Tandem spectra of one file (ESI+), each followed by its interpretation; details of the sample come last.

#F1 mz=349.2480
109.1010:6[C8H13+] 119.0854:1[C9H11+] 124.1119:3[C8H14N+] 126.1277:4[C8H16N+] 138.1276:3[C9H16N+] 147.0804:11[C10H11O+] 164.1435:1[C11H18N+ (loss of C9H15NO3)] 166.1220:1[C10H16NO+ (loss of C10H17NO2)] 168.1383:4[C10H18NO+ (loss of C10H15NO2)] 182.1176:4[C10H16NO2+ (loss of C10H17NO)] 197.1647:7[C11H21N2O+ (loss of C9H12O2)] 223.1803:8[C13H23N2O+ (loss of C7H10O2)] 241.1911:10[C13H25N2O2+ (loss of C7H8O)] 290.2116:2[C18H28NO2+ (loss of C2H5NO)] 299.1029:1 313.1180:5 331.2373:4[C20H31N2O2+ (loss of H2O)] 349.2486:100[C20H33N2O3+ (precursor)]
Interpretation: C20H33N2O3+; most likely C20H32N2O3 as [M+H]+. No structure assigned. Class: Phenol ethers. tR 7.5 min.

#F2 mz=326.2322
69.0697:11[C5H9+] 81.0697:37[C6H9+] 99.0803:25[C6H11O+] 101.0595:15[C5H9O2+] 109.0646:51[C7H9O+] 118.0861:11[C5H12NO2+] 130.0862:6[C6H12NO2+ (loss of C12H20O2)] 141.0910:100[C8H13O2+ (loss of C10H19NO2)] 256.1542:5[C13H22NO4+ (loss of C5H10)] 258.1699:6[C13H24NO4+ (loss of C5H8)]
Interpretation: Composition C18H32NO4+; not identified further. tR 7.9 min.

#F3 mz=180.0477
162.0372:100[C9H8NS+ (loss of H2O)] 180.0486:9[C9H10NOS+ (precursor)]
Interpretation: Composition C9H10NOS+; not identified further. tR 8.5 min.
Ranked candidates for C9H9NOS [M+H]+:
0.13 1-(1,3-benzothiazol-2-yl)ethanol, CC(O)c1nc2ccccc2s1
0.03 2-oxo-N-phenylpropanethioamide, CC(=O)C(=S)Nc1ccccc1
0.84 not listed

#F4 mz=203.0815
131.0856:4[C10H11+ (loss of CN2O2)] 157.0760:4[C10H9N2+ (loss of CH2O2)] 159.0916:43[C10H11N2+ (loss of CO2)] 161.0598:5[C10H9O2+ (loss of CH2N2)] 175.0867:100[C10H11N2O+ (loss of CO)] 203.0836:37[C11H11N2O2+ (precursor)]
Interpretation: Composition C11H11N2O2+; not identified further. tR 8.7 min.

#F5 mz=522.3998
294.3157:8[C20H40N+] 306.3155:6 324.3263:100[C21H42NO+ (loss of C6H14O7)] 342.3368:37[C21H44NO2+ (loss of C6H12O6)] 360.3476:11[C21H46NO3+ (loss of C6H10O5)]
Interpretation: C27H56NO8+; most likely C27H55NO8 as [M+H]+. No structure assigned. tR 8.7 min.

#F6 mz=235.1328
105.0698:5[C8H9+ (loss of C6H10O3)] 123.0802:5[C8H11O+ (loss of C6H8O2)] 131.0859:5[C10H11+ (loss of C4H8O3)] 133.1012:6[C10H13+ (loss of C4H6O3)] 143.0853:6[C11H11+ (loss of C3H8O3)] 147.0806:6[C10H11O+ (loss of C4H8O2)] 151.0752:7[C9H11O2+ (loss of C5H8O)] 161.0958:10[C11H13O+ (loss of C3H6O2)] 171.1168:16[C13H15+ (loss of CH2O2 + H2O)] 175.0753:7[C11H11O2+ (loss of C3H8O)] 175.1118:12[C12H15O+ (loss of C2H4O2)] 189.0903:6 189.1274:14[C13H17O+ (loss of CH2O2)] 193.1224:5[C12H17O2+ (loss of C2H2O)] 199.1116:5[C14H15O+ (loss of 2 H2O)] 207.1157:5 217.1218:14[C14H17O2+ (loss of H2O)] 235.1328:100[C14H19O3+ (precursor)]
Interpretation: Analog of Terrecyclic Acid (C=C1C(=O)CC2C3CCC(C(=O)O)C12CC3(C)C); mass difference -14.0157, -CH2. That gives C14H18O3 ([M+H]+). Treat the relationship as a lead only. tR 8.7 min.

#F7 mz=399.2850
123.0803:6[C8H11O+] 151.0753:52[C9H11O2+] 183.1015:17[C10H15O3+] 185.1647:100[C10H21N2O+] 215.1277:5[C11H19O4+ (loss of C10H20N2O)] 399.2901:8
Interpretation: Level 4: C21H38N2O5 | [M+H]+. tR 8.7 min.

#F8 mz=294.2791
69.0697:58[C5H9+] 71.0489:4[C4H7O+] 73.0646:6[C4H9O+] 84.0804:8[C5H10N+] 88.0755:8[C4H10NO+] 90.0911:35[C4H12NO+] 102.0911:36[C5H12NO+ (loss of C14H24)] 156.1383:83[C9H18NO+ (loss of C10H18)] 157.1458:5 158.1539:51[C9H20NO+ (loss of C10H16)] 166.1590:40[C11H20N+ (loss of C8H16O)] 170.1539:28[C10H20NO+ (loss of C9H16)] 224.2008:81[C14H26NO+ (loss of C5H10)] 226.2165:100[C14H28NO+ (loss of C5H8)] 234.1121:5 248.1281:10 294.2787:47[C19H36NO+ (precursor)]
Interpretation: Composition C19H36NO+; not identified further. tR 9.0 min.

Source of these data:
Source given for the study: environmental samples
Acquired on: Q Exactive
Preparation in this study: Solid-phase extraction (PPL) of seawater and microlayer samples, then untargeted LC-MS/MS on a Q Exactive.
Material: total organic matter
Setting: seaspray mesocosm
Extract: solid-phase extraction (PPL)
Study: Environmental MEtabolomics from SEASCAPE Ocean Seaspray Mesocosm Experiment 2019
Tags: Environmental Metabolomics, Seaspray Aerosol, DOM, Dissolved Organic Matter, Exometabolome
